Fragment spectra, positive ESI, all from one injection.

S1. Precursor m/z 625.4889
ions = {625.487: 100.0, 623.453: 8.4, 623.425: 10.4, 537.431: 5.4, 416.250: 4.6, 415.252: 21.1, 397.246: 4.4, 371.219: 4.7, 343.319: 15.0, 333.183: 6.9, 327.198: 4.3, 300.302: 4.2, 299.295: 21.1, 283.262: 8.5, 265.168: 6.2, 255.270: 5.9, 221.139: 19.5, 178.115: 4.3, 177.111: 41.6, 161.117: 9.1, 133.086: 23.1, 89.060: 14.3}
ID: C33H69O10+; most likely C33H68O10 as [M+H]+. No structure assigned. Likely class: Organooxygen compounds. Confidence 0.93. Eluted at 7.6 min.
Possible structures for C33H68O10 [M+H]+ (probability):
- 0.34 CCCCCCCCCCCCCCCOCCOCCOCCOCCOCCOCCOCCOCCOCCO
- 0.66 something else
Fragment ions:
- 625.487 = precursor
- 537.431 = C29H61O8+
- 415.252 = C18H39O10+
- 343.319 = C21H43O3+
- 299.295 = C19H39O2+
- 283.262 = C18H35O2+
- 221.139 = C10H21O5+
- 177.111 = C8H17O4+
- 161.117 = C8H17O3+
- 133.086 = C6H13O3+
- 89.060 = C4H9O2+

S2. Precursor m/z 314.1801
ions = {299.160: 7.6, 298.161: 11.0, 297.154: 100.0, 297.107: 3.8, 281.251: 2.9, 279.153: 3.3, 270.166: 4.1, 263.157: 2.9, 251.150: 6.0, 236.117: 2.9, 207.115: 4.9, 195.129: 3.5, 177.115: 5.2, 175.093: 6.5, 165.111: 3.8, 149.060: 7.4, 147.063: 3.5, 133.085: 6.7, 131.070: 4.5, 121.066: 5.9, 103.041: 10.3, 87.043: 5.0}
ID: C12H28NO8+; most likely C12H24O8 as [M+NH4]+. No structure assigned. Confidence 0.93. Eluted at 2.1 min.
Fragment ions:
- 297.154 = C12H25O8+
- 251.150 = C11H23O6+
- 149.060 = C9H9O2+
- 133.085 = C6H13O3+
- 131.070 = C6H11O3+

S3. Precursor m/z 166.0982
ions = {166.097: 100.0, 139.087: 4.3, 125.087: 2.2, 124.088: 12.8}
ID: C8H12N3O+; most likely C8H11N3O as [M+H]+. No structure assigned. Confidence 0.95. Eluted at 9.9 min.
Possible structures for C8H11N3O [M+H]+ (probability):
- 0.12 N-(4,6-dimethylpyrimidin-2-yl)acetamide, CC(=O)Nc1nc(C)cc(C)n1
- 0.88 something else
Fragment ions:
- 166.097 = precursor
- 139.087 = C7H11N2O+
- 124.088 = C6H10N3+

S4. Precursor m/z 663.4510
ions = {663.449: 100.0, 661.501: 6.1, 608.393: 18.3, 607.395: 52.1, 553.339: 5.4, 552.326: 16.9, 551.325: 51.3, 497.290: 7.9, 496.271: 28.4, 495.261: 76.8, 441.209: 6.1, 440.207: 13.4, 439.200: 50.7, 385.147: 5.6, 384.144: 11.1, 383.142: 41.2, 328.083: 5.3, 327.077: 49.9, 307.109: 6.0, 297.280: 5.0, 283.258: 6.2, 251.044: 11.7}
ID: The ion is C42H64O4P+. Likely class: Organic phosphoric acids and derivatives. Confidence 0.95. Eluted at 9.2 min.
Fragment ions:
- 663.449 = precursor
- 607.395 = C38H56O4P+
- 553.339 = C34H50O4P+
- 551.325 = C34H48O4P+
- 495.261 = C30H40O4P+
- 439.200 = C26H32O4P+
- 383.142 = C22H24O4P+
- 327.077 = C18H16O4P+

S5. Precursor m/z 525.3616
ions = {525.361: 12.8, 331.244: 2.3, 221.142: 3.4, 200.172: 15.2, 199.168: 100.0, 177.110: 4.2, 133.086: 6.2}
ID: The ion is C26H53O10+. Likely class: Fatty Acyls. Confidence 0.99. Eluted at 5.7 min.
Fragment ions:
- 525.361 = precursor
- 199.168 = C12H23O2+
- 133.086 = C6H13O3+

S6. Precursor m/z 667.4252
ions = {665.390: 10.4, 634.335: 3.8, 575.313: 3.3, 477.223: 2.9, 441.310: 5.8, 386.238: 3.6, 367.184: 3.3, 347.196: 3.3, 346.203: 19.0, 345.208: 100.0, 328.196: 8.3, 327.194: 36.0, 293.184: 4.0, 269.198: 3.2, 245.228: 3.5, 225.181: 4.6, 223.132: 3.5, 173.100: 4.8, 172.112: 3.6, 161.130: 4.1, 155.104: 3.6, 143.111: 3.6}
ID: The ion is C32H68NaO8S2+. Another ion of the same compound would help confirm this. Confidence 0.93. Eluted at 5.4 min.
Fragment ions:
- 225.181 = C12H26NaO2+
- 173.100 = C9H17OS+

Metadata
Species: Homo sapiens
Mass spectrometer: maXis
Preparation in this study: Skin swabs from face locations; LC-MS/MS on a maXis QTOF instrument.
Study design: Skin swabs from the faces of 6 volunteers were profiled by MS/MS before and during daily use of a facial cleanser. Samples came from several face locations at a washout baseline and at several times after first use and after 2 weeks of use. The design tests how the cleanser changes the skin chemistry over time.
Treatment: Colgate facial cleanser
Time: day 1, 24 hours after first use
Material: facial skin swab
Data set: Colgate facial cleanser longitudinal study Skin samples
Tags: Facial cleanser, skin, temporal
MassIVE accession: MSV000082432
